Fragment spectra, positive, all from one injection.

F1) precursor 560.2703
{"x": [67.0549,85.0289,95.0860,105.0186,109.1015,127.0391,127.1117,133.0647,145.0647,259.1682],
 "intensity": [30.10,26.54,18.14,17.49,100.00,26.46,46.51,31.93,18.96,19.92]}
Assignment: Likely formula C26H38O12 ([M+NH4]+, ion C26H42NO12+). Retention time: 324 s.
Assigned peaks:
67.0549 = C5H7+
85.0289 = C4H5O2+
95.0860 = C7H11+
105.0186 = C3H5O4+
109.1015 = C8H13+
127.0391 = C6H7O3+
127.1117 = C8H15O+
133.0647 = C9H9O+
145.0647 = C10H9O+

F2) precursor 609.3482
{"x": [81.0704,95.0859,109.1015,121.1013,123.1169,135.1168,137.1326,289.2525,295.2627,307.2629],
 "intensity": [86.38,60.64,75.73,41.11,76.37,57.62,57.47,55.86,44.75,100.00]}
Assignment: The ion is C29H53O13+. Retention time: 324 s.
Assigned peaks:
81.0704 = C6H9+
95.0859 = C7H11+
109.1015 = C8H13+
121.1013 = C9H13+
123.1169 = C9H15+
135.1168 = C10H15+
137.1326 = C10H17+
289.2525 = C20H33O+
295.2627 = C19H35O2+
307.2629 = C20H35O2+

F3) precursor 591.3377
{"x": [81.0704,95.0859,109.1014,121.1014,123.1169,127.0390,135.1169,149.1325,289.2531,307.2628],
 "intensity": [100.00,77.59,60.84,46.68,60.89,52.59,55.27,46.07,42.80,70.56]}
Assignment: The ion is C29H51O12+. Another ion of the same compound would help confirm this. Retention time: 324 s.
Assigned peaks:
81.0704 = C6H9+
95.0859 = C7H11+
109.1014 = C8H13+
121.1014 = C9H13+
123.1169 = C9H15+
127.0390 = C6H7O3+
135.1169 = C10H15+
149.1325 = C11H17+
289.2531 = C20H33O+
307.2628 = C20H35O2+

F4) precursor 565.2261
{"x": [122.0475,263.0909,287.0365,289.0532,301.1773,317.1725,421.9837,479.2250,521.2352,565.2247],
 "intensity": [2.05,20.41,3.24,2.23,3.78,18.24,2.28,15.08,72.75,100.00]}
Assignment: Likely formula C26H38O12 ([M+Na]+, ion C26H38NaO12+). Retention time: 328 s.
Assigned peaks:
263.0909 = C14H15O5+
301.1773 = C17H26NaO3+
317.1725 = C17H26NaO4+
479.2250 = C23H36NaO9+ (loss of C3H2O3)
521.2352 = C25H38NaO10+ (loss of CO2)
565.2247 = C26H38NaO12+ precursor

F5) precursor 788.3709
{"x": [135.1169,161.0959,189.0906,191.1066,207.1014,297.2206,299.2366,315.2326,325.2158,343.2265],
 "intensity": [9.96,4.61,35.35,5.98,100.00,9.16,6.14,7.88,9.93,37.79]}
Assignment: Unknown. Retention time: 331 s.

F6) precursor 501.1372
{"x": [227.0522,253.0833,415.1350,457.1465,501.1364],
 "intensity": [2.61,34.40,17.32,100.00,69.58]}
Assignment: Likely formula C23H26O11 ([M+Na]+, ion C23H26NaO11+). Retention time: 331 s.
Assigned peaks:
253.0833 = C14H14NaO3+
457.1465 = C22H26NaO9+ (loss of CO2)
501.1364 = C23H26NaO11+ precursor

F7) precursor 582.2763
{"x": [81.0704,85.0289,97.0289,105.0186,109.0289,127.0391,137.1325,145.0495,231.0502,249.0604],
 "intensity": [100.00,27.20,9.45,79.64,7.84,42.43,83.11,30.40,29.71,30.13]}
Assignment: Likely formula C25H40O14 ([M+NH4]+, ion C25H44NO14+). Retention time: 335 s.
Assigned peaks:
81.0704 = C6H9+
85.0289 = C4H5O2+
97.0289 = C5H5O2+
105.0186 = C3H5O4+
109.0289 = C6H5O2+
127.0391 = C6H7O3+
137.1325 = C10H17+
145.0495 = C6H9O4+
231.0502 = C9H11O7+
249.0604 = C9H13O8+

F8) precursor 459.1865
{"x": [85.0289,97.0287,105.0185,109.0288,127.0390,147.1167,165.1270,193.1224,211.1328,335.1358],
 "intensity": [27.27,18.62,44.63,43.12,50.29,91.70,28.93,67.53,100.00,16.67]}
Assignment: Likely formula C21H30O11 ([M+H]+, ion C21H31O11+). Retention time: 336 s.
Assigned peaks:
85.0289 = C4H5O2+
97.0287 = C5H5O2+
105.0185 = C3H5O4+
109.0288 = C6H5O2+
127.0390 = C6H7O3+
147.1167 = C11H15+
165.1270 = C11H17O+
193.1224 = C12H17O2+
211.1328 = C12H19O3+

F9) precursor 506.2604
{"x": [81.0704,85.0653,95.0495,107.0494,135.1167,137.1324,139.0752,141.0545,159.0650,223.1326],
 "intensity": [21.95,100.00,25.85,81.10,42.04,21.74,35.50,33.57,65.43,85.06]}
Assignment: Likely formula C23H36O11 ([M+NH4]+, ion C23H40NO11+). Retention time: 339 s.
Assigned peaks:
81.0704 = C6H9+
85.0653 = C5H9O+
95.0495 = C6H7O+
107.0494 = C7H7O+
135.1167 = C10H15+
137.1324 = C10H17+
139.0752 = C8H11O2+
141.0545 = C7H9O3+
159.0650 = C7H11O4+
223.1326 = C13H19O3+

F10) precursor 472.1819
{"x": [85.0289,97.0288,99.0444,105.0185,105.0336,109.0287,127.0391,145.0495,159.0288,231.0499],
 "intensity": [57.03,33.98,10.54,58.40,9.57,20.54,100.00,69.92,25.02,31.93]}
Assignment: Likely formula C21H26O11 ([M+NH4]+, ion C21H30NO11+). Retention time: 341 s.
Assigned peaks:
85.0289 = C4H5O2+
97.0288 = C5H5O2+
99.0444 = C5H7O2+
105.0185 = C3H5O4+
105.0336 = C7H5O+
109.0287 = C6H5O2+
127.0391 = C6H7O3+
145.0495 = C6H9O4+
159.0288 = C6H7O5+
231.0499 = C9H11O7+

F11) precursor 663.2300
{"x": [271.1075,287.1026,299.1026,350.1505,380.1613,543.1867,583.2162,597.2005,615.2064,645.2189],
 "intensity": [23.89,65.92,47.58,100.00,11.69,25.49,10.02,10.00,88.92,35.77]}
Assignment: C30H36FN4O12+ fits the precursor and fragments; [M+H]+ of C30H35FN4O12. Structure not assigned. Retention time: 348 s.
Assigned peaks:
271.1075 = C15H15N2O3+
287.1026 = C15H15N2O4+
299.1026 = C16H15N2O4+
597.2005 = C29H30FN4O9+ (loss of CH6O3)
615.2064 = C29H33N3O12+•
645.2189 = C30H34FN4O11+ (loss of H2O)

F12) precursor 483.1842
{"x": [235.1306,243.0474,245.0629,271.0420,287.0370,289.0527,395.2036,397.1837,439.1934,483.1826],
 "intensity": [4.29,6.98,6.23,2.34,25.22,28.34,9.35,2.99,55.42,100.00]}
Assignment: Likely formula C21H32O11 ([M+Na]+, ion C21H32NaO11+). Retention time: 351 s.
Assigned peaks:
235.1306 = C12H20NaO3+
243.0474 = C8H12NaO7+
245.0629 = C8H14NaO7+
271.0420 = C9H12NaO8+
287.0370 = C9H12NaO9+ (loss of C12H20O2)
289.0527 = C9H14NaO9+ (loss of C12H18O2)
395.2036 = C19H32NaO7+ (loss of C2O4)
397.1837 = C18H30NaO8+ (loss of C3H2O3)
439.1934 = C20H32NaO9+ (loss of CO2)
483.1826 = C21H32NaO11+ precursor

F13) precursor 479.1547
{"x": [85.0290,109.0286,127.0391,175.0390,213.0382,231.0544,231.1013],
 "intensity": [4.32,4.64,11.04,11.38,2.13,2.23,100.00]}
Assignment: The ion is C23H27O11+. Class: Coumarins and derivatives. Retention time: 352 s.
Assigned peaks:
85.0290 = C4H5O2+
109.0286 = C6H5O2+
127.0391 = C6H7O3+
175.0390 = C10H7O3+
231.1013 = C14H15O3+

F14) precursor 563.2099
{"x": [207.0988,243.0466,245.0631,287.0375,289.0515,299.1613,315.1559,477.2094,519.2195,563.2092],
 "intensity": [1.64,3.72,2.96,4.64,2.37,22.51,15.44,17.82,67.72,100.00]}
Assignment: Likely formula C26H36O12 ([M+Na]+, ion C26H36NaO12+). Retention time: 352 s.
Assigned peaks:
245.0631 = C8H14NaO7+
287.0375 = C9H12NaO9+
299.1613 = C17H24NaO3+
477.2094 = C23H34NaO9+ (loss of C3H2O3)
519.2195 = C25H36NaO10+ (loss of CO2)
563.2092 = C26H36NaO12+ precursor

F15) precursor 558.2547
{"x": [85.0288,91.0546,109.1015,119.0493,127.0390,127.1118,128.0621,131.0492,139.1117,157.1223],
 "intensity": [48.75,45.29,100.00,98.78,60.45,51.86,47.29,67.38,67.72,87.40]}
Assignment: Likely formula C26H36O12 ([M+NH4]+, ion C26H40NO12+). Retention time: 353 s.
Assigned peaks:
85.0288 = C4H5O2+
91.0546 = C7H7+
109.1015 = C8H13+
119.0493 = C8H7O+
127.0390 = C6H7O3+
127.1118 = C8H15O+
128.0621 = C10H8+•
131.0492 = C9H7O+
139.1117 = C9H15O+
157.1223 = C9H17O2+

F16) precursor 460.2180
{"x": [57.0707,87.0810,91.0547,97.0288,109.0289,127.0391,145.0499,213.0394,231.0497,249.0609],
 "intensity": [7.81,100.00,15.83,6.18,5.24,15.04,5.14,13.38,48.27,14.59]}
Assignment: Likely formula C21H30O10 ([M+NH4]+, ion C21H34NO10+). Retention time: 353 s.
Assigned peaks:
57.0707 = C4H9+
87.0810 = C5H11O+
91.0547 = C7H7+
97.0288 = C5H5O2+
109.0289 = C6H5O2+
127.0391 = C6H7O3+
145.0499 = C6H9O4+
213.0394 = C9H9O6+
231.0497 = C9H11O7+
249.0609 = C9H13O8+

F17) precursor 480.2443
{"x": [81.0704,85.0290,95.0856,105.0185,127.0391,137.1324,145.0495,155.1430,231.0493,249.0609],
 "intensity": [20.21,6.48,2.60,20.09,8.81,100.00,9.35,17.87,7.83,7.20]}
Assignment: Likely formula C21H34O11 ([M+NH4]+, ion C21H38NO11+). Retention time: 354 s.
Assigned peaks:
81.0704 = C6H9+
85.0290 = C4H5O2+
105.0185 = C3H5O4+
127.0391 = C6H7O3+
137.1324 = C10H17+
145.0495 = C6H9O4+
155.1430 = C10H19O+
249.0609 = C9H13O8+

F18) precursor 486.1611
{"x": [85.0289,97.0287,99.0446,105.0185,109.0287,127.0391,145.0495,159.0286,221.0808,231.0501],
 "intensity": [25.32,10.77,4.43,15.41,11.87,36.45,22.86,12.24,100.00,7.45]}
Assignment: Likely formula C21H24O12 ([M+NH4]+, ion C21H28NO12+). Retention time: 358 s.
Assigned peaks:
85.0289 = C4H5O2+
97.0287 = C5H5O2+
99.0446 = C5H7O2+
105.0185 = C3H5O4+
109.0287 = C6H5O2+
127.0391 = C6H7O3+
145.0495 = C6H9O4+
159.0286 = C6H7O5+
221.0808 = C12H13O4+
231.0501 = C9H11O7+

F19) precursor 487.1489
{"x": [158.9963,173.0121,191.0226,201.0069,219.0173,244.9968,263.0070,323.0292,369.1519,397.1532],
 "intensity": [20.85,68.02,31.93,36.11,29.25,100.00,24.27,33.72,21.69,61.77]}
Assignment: No confident match or formula. Retention time: 361 s.

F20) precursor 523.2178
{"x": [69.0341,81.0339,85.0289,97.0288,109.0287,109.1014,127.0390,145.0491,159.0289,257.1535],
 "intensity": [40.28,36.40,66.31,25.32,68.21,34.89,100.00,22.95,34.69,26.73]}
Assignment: The ion is C26H35O11+. Retention time: 362 s.
Assigned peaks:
69.0341 = C4H5O+
81.0339 = C5H5O+
85.0289 = C4H5O2+
97.0288 = C5H5O2+
109.0287 = C6H5O2+
109.1014 = C8H13+
127.0390 = C6H7O3+
145.0491 = C6H9O4+
159.0289 = C6H7O5+
257.1535 = C17H21O2+

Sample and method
Organism: Levisticum officinale
Instrument: Orbitrap Fusion
Setting: botanical garden, adult live plants
Material: leaf
Dataset: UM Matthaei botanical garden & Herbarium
